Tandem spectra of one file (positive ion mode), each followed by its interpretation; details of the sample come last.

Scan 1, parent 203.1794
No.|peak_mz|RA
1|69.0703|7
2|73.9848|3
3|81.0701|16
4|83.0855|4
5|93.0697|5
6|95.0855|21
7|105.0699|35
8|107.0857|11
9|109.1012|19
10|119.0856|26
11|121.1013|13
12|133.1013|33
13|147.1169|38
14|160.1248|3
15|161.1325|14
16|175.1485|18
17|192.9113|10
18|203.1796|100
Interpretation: Composition C15H23+; not identified further. Estimated probability 1.00. Observed at 319 s.
Peak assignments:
69.0703 = C5H9+ loss of C10H14
81.0701 = C6H9+ loss of C9H14
83.0855 = C6H11+ loss of C9H12
93.0697 = C7H9+ loss of C8H14
95.0855 = C7H11+ loss of C8H12
105.0699 = C8H9+ loss of C7H14
107.0857 = C8H11+ loss of C7H12
109.1012 = C8H13+ loss of C7H10
119.0856 = C9H11+ loss of C6H12
121.1013 = C9H13+ loss of C6H10
133.1013 = C10H13+ loss of C5H10
147.1169 = C11H15+ loss of C4H8
161.1325 = C12H17+ loss of C3H6
175.1485 = C13H19+ loss of C2H4
203.1796 = C15H23+ precursor

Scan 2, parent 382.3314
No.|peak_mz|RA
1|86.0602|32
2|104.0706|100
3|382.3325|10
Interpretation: Likely formula C23H43NO3 ([M+H]+, ion C23H44NO3+). Estimated probability 0.84. Observed at 307 s.
Peak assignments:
86.0602 = C4H8NO+
104.0706 = C4H10NO2+
382.3325 = C23H44NO3+ precursor

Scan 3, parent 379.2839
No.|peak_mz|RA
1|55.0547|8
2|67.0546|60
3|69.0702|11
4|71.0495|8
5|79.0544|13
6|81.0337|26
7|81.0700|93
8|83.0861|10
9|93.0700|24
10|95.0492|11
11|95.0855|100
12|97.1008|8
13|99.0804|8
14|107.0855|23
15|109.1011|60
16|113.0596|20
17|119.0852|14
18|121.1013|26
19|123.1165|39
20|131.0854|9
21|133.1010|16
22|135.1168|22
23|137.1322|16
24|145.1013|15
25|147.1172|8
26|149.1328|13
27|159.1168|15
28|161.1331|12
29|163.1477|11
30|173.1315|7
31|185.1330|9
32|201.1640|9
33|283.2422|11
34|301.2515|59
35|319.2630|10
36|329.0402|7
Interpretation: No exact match. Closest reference: MG 18:3 ([M+H]+ 353.2686), shifted by +26.0157 (+C2H2). Likely C23H38O4, observed as [M+H]+. Treat the relationship as a lead only. Observed at 325 s.
Peak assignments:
55.0547 = C4H7+
67.0546 = C5H7+
69.0702 = C5H9+
71.0495 = C4H7O+
79.0544 = C6H7+
81.0700 = C6H9+
83.0861 = C6H11+
93.0700 = C7H9+
95.0855 = C7H11+
97.1008 = C7H13+
99.0804 = C6H11O+
107.0855 = C8H11+
109.1011 = C8H13+
119.0852 = C9H11+
121.1013 = C9H13+
123.1165 = C9H15+
131.0854 = C10H11+
133.1010 = C10H13+
135.1168 = C10H15+
137.1322 = C10H17+
145.1013 = C11H13+
147.1172 = C11H15+
149.1328 = C11H17+
159.1168 = C12H15+
161.1331 = C12H17+
163.1477 = C12H19+
173.1315 = C13H17+
185.1330 = C14H17+ loss of C9H22O4
201.1640 = C15H21+ loss of C8H18O4

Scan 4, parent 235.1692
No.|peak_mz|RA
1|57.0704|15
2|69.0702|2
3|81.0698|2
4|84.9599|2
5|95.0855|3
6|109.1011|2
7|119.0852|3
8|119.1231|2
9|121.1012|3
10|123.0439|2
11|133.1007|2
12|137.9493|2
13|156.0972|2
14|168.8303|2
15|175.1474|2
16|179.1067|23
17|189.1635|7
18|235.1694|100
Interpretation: Composition C15H23O2+; not identified further. Estimated probability 1.00. Observed at 321 s.
Peak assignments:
57.0704 = C4H9+ loss of C11H14O2
69.0702 = C5H9+ loss of C10H14O2
81.0698 = C6H9+ loss of C9H14O2
95.0855 = C7H11+ loss of C8H12O2
109.1011 = C8H13+ loss of C7H10O2
119.0852 = C9H11+ loss of C6H12O2
121.1012 = C9H13+ loss of C6H10O2
123.0439 = C7H7O2+ loss of C8H16
133.1007 = C10H13+ loss of C5H10O2
175.1474 = C13H19+ loss of C2H4O2
179.1067 = C11H15O2+ loss of C4H8
189.1635 = C14H21+ loss of CH2O2
235.1694 = C15H23O2+ precursor

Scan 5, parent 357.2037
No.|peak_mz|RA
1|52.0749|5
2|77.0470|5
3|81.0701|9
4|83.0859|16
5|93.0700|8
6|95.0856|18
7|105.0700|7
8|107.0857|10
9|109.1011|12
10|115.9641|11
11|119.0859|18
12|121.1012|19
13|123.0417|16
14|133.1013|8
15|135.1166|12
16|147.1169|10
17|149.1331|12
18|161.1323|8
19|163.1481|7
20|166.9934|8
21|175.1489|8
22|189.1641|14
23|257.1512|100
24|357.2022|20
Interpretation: Likely formula C20H30O4 ([M+Na]+, ion C20H30NaO4+). Estimated probability 0.94. Observed at 322 s.
Structure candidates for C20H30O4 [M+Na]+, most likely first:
CC=C(C)C(=O)OC1C=C(C(=O)O)CCC=C(C)CCCC1(C)C 0.23
Lapidine, CC=C(C)C(=O)OC1CC(C)=CC(=O)C2(C)CCC(O)(C(C)C)C12 0.08
none of these 0.69
Peak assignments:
81.0701 = C6H9+
83.0859 = C6H11+
93.0700 = C7H9+
95.0856 = C7H11+
105.0700 = C8H9+
107.0857 = C8H11+
109.1011 = C8H13+
119.0859 = C9H11+
121.1012 = C9H13+
123.0417 = C5H8NaO2+
133.1013 = C10H13+
135.1166 = C10H15+
147.1169 = C11H15+
149.1331 = C11H17+
161.1323 = C12H17+ loss of C8H13NaO4
163.1481 = C12H19+ loss of C8H11NaO4
175.1489 = C13H19+ loss of C7H11NaO4
189.1641 = C14H21+ loss of C6H9NaO4
257.1512 = C15H22NaO2+ loss of C5H8O2
357.2022 = C20H30NaO4+ precursor

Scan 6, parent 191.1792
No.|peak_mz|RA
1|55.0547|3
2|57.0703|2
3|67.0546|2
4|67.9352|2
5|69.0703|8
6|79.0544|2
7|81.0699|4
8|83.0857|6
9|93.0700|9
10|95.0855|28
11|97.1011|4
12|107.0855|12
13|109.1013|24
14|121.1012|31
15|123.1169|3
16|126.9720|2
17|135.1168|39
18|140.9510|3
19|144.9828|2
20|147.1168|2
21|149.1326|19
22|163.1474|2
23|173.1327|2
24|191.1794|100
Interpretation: Composition C14H23+; not identified further. Estimated probability 1.00. Observed at 308 s.
Peak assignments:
55.0547 = C4H7+ loss of C10H16
57.0703 = C4H9+ loss of C10H14
67.0546 = C5H7+ loss of C9H16
69.0703 = C5H9+ loss of C9H14
79.0544 = C6H7+ loss of C8H16
81.0699 = C6H9+ loss of C8H14
83.0857 = C6H11+ loss of C8H12
93.0700 = C7H9+ loss of C7H14
95.0855 = C7H11+ loss of C7H12
97.1011 = C7H13+ loss of C7H10
107.0855 = C8H11+ loss of C6H12
109.1013 = C8H13+ loss of C6H10
121.1012 = C9H13+ loss of C5H10
123.1169 = C9H15+ loss of C5H8
135.1168 = C10H15+ loss of C4H8
147.1168 = C11H15+ loss of C3H8
149.1326 = C11H17+ loss of C3H6
163.1474 = C12H19+ loss of C2H4
191.1794 = C14H23+ precursor

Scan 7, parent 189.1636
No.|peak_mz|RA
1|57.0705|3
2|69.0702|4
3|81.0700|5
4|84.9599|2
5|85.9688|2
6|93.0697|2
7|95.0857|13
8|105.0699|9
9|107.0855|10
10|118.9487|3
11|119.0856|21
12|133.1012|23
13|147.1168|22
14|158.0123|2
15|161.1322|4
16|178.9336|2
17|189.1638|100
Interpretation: Composition C14H21+; not identified further. Estimated probability 1.00. Observed at 330 s.
Peak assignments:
57.0705 = C4H9+ loss of C10H12
69.0702 = C5H9+ loss of C9H12
81.0700 = C6H9+ loss of C8H12
93.0697 = C7H9+ loss of C7H12
95.0857 = C7H11+ loss of C7H10
105.0699 = C8H9+ loss of C6H12
107.0855 = C8H11+ loss of C6H10
119.0856 = C9H11+ loss of C5H10
133.1012 = C10H13+ loss of C4H8
147.1168 = C11H15+ loss of C3H6
161.1322 = C12H17+ loss of C2H4
189.1638 = C14H21+ precursor

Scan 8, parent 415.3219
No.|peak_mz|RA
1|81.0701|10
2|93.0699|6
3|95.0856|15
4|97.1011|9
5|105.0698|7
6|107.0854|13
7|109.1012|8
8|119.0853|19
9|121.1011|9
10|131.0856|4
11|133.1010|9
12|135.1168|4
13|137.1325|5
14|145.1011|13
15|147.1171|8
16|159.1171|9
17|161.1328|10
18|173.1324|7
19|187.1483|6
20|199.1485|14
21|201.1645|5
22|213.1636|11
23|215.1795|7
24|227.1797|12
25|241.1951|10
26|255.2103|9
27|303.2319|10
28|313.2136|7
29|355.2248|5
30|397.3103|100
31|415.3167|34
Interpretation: Composition C27H43O3+; not identified further. Estimated probability 1.00. Observed at 324 s.
Peak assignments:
81.0701 = C6H9+
93.0699 = C7H9+
95.0856 = C7H11+
97.1011 = C7H13+
105.0698 = C8H9+
107.0854 = C8H11+
109.1012 = C8H13+
119.0853 = C9H11+
121.1011 = C9H13+
131.0856 = C10H11+
133.1010 = C10H13+
135.1168 = C10H15+
137.1325 = C10H17+
145.1011 = C11H13+
147.1171 = C11H15+
159.1171 = C12H15+
161.1328 = C12H17+
173.1324 = C13H17+
187.1483 = C14H19+
199.1485 = C15H19+
201.1645 = C15H21+
213.1636 = C16H21+
215.1795 = C16H23+
227.1797 = C17H23+ loss of C10H20O3
241.1951 = C18H25+ loss of C9H18O3
255.2103 = C19H27+ loss of C8H16O3
303.2319 = C20H31O2+ loss of C7H12O
397.3103 = C27H41O2+ loss of H2O
415.3167 = C27H43O3+ precursor

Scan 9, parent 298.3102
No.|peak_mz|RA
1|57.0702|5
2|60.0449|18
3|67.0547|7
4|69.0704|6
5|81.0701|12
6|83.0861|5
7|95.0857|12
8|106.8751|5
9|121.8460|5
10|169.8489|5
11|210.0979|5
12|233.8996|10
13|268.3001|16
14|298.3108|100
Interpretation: Composition C19H40NO+; not identified further. Estimated probability 1.00. Observed at 313 s.
Peak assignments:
57.0702 = C4H9+
60.0449 = C2H6NO+
67.0547 = C5H7+
69.0704 = C5H9+
81.0701 = C6H9+
83.0861 = C6H11+
95.0857 = C7H11+
268.3001 = C18H38N+ loss of CH2O
298.3108 = C19H40NO+ precursor

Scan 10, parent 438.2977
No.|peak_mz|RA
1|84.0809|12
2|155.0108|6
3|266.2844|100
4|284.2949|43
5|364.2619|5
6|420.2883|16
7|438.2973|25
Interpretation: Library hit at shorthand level: LPE O-16:1 | C21H44NO6P | [M+H]+. Observed at 319 s.
Peak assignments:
84.0809 = C5H10N+
155.0108 = C3H8O5P+
266.2844 = C18H36N+ loss of C3H9O6P
284.2949 = C18H38NO+ loss of C3H7O5P
364.2619 = C18H39NO4P+ loss of C3H6O2
420.2883 = C21H43NO5P+ loss of H2O
438.2973 = C21H45NO6P+ precursor

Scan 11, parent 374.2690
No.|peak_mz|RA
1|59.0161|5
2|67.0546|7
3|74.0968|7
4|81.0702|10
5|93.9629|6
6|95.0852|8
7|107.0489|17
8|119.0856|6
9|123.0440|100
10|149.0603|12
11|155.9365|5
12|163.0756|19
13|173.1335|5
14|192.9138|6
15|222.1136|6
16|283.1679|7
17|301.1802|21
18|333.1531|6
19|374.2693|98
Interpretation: Composition C23H36NO3+; not identified further. Class: Phenols. Estimated probability 1.00. Observed at 317 s.
Peak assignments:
67.0546 = C5H7+
74.0968 = C4H12N+
81.0702 = C6H9+
95.0852 = C7H11+
107.0489 = C7H7O+
119.0856 = C9H11+
123.0440 = C7H7O2+
149.0603 = C9H9O2+
163.0756 = C10H11O2+
301.1802 = C19H25O3+ loss of C4H11N
374.2693 = C23H36NO3+ precursor

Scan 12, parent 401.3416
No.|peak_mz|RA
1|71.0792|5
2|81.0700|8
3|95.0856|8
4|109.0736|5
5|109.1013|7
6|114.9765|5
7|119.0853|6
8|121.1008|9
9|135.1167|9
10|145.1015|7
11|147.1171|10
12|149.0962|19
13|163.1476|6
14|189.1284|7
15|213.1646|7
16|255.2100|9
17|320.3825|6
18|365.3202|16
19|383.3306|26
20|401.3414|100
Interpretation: Composition C27H45O2+; not identified further. Class: Steroids and steroid derivatives. Estimated probability 1.00. Observed at 325 s.
Peak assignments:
81.0700 = C6H9+
95.0856 = C7H11+
109.1013 = C8H13+
119.0853 = C9H11+
121.1008 = C9H13+
135.1167 = C10H15+
145.1015 = C11H13+
147.1171 = C11H15+
149.0962 = C10H13O+
163.1476 = C12H19+
213.1646 = C16H21+ loss of C11H24O2
255.2100 = C19H27+ loss of C8H18O2
365.3202 = C27H41+ loss of 2 H2O
383.3306 = C27H43O+ loss of H2O
401.3414 = C27H45O2+ precursor

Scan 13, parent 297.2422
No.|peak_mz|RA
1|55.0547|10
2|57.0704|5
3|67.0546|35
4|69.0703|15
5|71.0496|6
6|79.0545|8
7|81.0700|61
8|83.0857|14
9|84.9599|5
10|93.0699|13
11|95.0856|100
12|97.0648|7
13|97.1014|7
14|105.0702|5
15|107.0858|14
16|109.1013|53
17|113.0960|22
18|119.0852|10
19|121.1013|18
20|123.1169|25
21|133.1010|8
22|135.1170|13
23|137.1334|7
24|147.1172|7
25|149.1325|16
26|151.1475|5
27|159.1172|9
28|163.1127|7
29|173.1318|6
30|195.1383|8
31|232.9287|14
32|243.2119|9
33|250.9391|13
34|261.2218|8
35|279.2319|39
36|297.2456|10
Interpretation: Composition C18H33O3+; not identified further. Estimated probability 1.00. Observed at 317 s.
Peak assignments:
55.0547 = C4H7+
57.0704 = C4H9+
67.0546 = C5H7+
69.0703 = C5H9+
71.0496 = C4H7O+
79.0545 = C6H7+
81.0700 = C6H9+
83.0857 = C6H11+
93.0699 = C7H9+
95.0856 = C7H11+
97.0648 = C6H9O+
97.1014 = C7H13+
105.0702 = C8H9+ loss of C10H24O3
107.0858 = C8H11+ loss of C10H22O3
109.1013 = C8H13+ loss of C10H20O3
113.0960 = C7H13O+ loss of C11H20O2
119.0852 = C9H11+ loss of C9H22O3
121.1013 = C9H13+ loss of C9H20O3
123.1169 = C9H15+ loss of C9H18O3
133.1010 = C10H13+ loss of C8H20O3
135.1170 = C10H15+ loss of C8H18O3
137.1334 = C10H17+ loss of C8H16O3
147.1172 = C11H15+ loss of C7H18O3
149.1325 = C11H17+ loss of C7H16O3
151.1475 = C11H19+ loss of C7H14O3
159.1172 = C12H15+ loss of C6H18O3
163.1127 = C11H15O+ loss of C7H18O2
195.1383 = C12H19O2+ loss of C6H14O
261.2218 = C18H29O+ loss of 2 H2O
279.2319 = C18H31O2+ loss of H2O
297.2456 = C18H33O3+ precursor

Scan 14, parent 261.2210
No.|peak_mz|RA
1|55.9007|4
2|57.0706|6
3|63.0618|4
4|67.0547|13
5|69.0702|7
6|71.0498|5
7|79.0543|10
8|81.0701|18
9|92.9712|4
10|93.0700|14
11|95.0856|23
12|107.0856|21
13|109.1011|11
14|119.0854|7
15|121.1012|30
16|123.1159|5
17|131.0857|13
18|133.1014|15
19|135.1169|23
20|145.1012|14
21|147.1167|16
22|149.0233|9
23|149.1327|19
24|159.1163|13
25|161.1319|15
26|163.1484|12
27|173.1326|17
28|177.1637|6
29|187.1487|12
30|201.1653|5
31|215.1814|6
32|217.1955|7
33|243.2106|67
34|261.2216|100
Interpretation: Composition C18H29O+; not identified further. Estimated probability 1.00. Observed at 314 s.
Peak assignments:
57.0706 = C4H9+
67.0547 = C5H7+ loss of C13H22O
69.0702 = C5H9+ loss of C13H20O
71.0498 = C4H7O+ loss of C14H22
79.0543 = C6H7+ loss of C12H22O
81.0701 = C6H9+ loss of C12H20O
93.0700 = C7H9+ loss of C11H20O
95.0856 = C7H11+ loss of C11H18O
107.0856 = C8H11+ loss of C10H18O
109.1011 = C8H13+ loss of C10H16O
119.0854 = C9H11+ loss of C9H18O
121.1012 = C9H13+ loss of C9H16O
131.0857 = C10H11+ loss of C8H18O
133.1014 = C10H13+ loss of C8H16O
135.1169 = C10H15+ loss of C8H14O
145.1012 = C11H13+ loss of C7H16O
147.1167 = C11H15+ loss of C7H14O
149.1327 = C11H17+ loss of C7H12O
159.1163 = C12H15+ loss of C6H14O
161.1319 = C12H17+ loss of C6H12O
163.1484 = C12H19+ loss of C6H10O
173.1326 = C13H17+ loss of C5H12O
177.1637 = C13H21+ loss of C5H8O
187.1487 = C14H19+ loss of C4H10O
217.1955 = C16H25+ loss of C2H4O
243.2106 = C18H27+ loss of H2O
261.2216 = C18H29O+ precursor

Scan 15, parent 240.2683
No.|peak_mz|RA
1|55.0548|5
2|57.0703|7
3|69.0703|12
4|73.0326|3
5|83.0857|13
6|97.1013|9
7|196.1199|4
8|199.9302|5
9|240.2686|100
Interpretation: Composition C16H34N+; not identified further. Estimated probability 1.00. Observed at 304 s.
Peak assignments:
55.0548 = C4H7+ loss of C12H27N
57.0703 = C4H9+ loss of C12H25N
69.0703 = C5H9+ loss of C11H25N
83.0857 = C6H11+ loss of C10H23N
97.1013 = C7H13+ loss of C9H21N
240.2686 = C16H34N+ precursor

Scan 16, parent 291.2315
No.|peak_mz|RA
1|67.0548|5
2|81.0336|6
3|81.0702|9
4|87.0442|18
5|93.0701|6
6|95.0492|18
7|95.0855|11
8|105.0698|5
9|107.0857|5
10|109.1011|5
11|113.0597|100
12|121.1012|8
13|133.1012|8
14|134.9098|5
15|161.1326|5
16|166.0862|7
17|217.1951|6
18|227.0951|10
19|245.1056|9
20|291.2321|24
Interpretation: Composition C19H31O2+; not identified further. Estimated probability 1.00. Observed at 329 s.
Peak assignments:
67.0548 = C5H7+
81.0336 = C5H5O+
81.0702 = C6H9+
87.0442 = C4H7O2+
93.0701 = C7H9+ loss of C12H22O2
95.0492 = C6H7O+ loss of C13H24O
95.0855 = C7H11+ loss of C12H20O2
105.0698 = C8H9+ loss of C11H22O2
107.0857 = C8H11+ loss of C11H20O2
109.1011 = C8H13+ loss of C11H18O2
113.0597 = C6H9O2+ loss of C13H22
121.1012 = C9H13+ loss of C10H18O2
133.1012 = C10H13+ loss of C9H18O2
161.1326 = C12H17+ loss of C7H14O2
217.1951 = C16H25+ loss of C3H6O2
291.2321 = C19H31O2+ precursor

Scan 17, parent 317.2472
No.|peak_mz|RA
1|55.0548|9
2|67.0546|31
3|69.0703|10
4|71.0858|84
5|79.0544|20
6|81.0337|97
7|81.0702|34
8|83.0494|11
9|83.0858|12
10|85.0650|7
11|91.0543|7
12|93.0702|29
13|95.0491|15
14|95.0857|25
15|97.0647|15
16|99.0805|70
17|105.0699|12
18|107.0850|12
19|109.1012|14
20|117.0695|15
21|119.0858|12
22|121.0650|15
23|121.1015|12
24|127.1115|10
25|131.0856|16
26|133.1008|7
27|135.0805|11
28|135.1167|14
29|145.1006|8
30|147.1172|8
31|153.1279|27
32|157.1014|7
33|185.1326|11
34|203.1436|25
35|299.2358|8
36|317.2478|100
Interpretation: Composition C21H33O2+; not identified further. Estimated probability 0.99. Observed at 304 s.
Peak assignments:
55.0548 = C4H7+
67.0546 = C5H7+
69.0703 = C5H9+
71.0858 = C5H11+
79.0544 = C6H7+
81.0337 = C5H5O+
81.0702 = C6H9+
83.0494 = C5H7O+
83.0858 = C6H11+
85.0650 = C5H9O+
91.0543 = C7H7+
93.0702 = C7H9+
95.0491 = C6H7O+
95.0857 = C7H11+
97.0647 = C6H9O+
99.0805 = C6H11O+
105.0699 = C8H9+
107.0850 = C8H11+
109.1012 = C8H13+
117.0695 = C9H9+
119.0858 = C9H11+ loss of C12H22O2
121.0650 = C8H9O+ loss of C13H24O
121.1015 = C9H13+ loss of C12H20O2
127.1115 = C8H15O+ loss of C13H18O
131.0856 = C10H11+ loss of C11H22O2
133.1008 = C10H13+ loss of C11H20O2
135.0805 = C9H11O+ loss of C12H22O
135.1167 = C10H15+ loss of C11H18O2
145.1006 = C11H13+ loss of C10H20O2
147.1172 = C11H15+ loss of C10H18O2
153.1279 = C10H17O+ loss of C11H16O
157.1014 = C12H13+ loss of C9H20O2
185.1326 = C14H17+ loss of C7H16O2
203.1436 = C14H19O+ loss of C7H14O
299.2358 = C21H31O+ loss of H2O
317.2478 = C21H33O2+ precursor

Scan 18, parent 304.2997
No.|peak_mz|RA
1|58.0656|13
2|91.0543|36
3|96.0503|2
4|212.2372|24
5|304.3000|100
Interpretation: [M]+ of C21H38N: Benzododecinium, CCCCCCCCCCCC[N+](C)(C)Cc1ccccc1, or an isomer much like it. Class: Benzene and substituted derivatives. Estimated probability 0.97. Observed at 314 s.
Structure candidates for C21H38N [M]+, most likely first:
Benzododecinium, CCCCCCCCCCCC[N+](C)(C)Cc1ccccc1 0.97
none of these 0.03
Peak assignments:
58.0656 = C3H8N+
91.0543 = C7H7+
212.2372 = C14H30N+ loss of C7H8
304.3000 = C21H38N+ precursor

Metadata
Sample origin: Homo sapiens
Instrument: Q Exactive
Treatment: Rox diet
Time: 14 days after diet start
Clinical group: rheumatoid arthritis
Material: feces
Title: Pilot Data - Human Rheumatoid arthritis
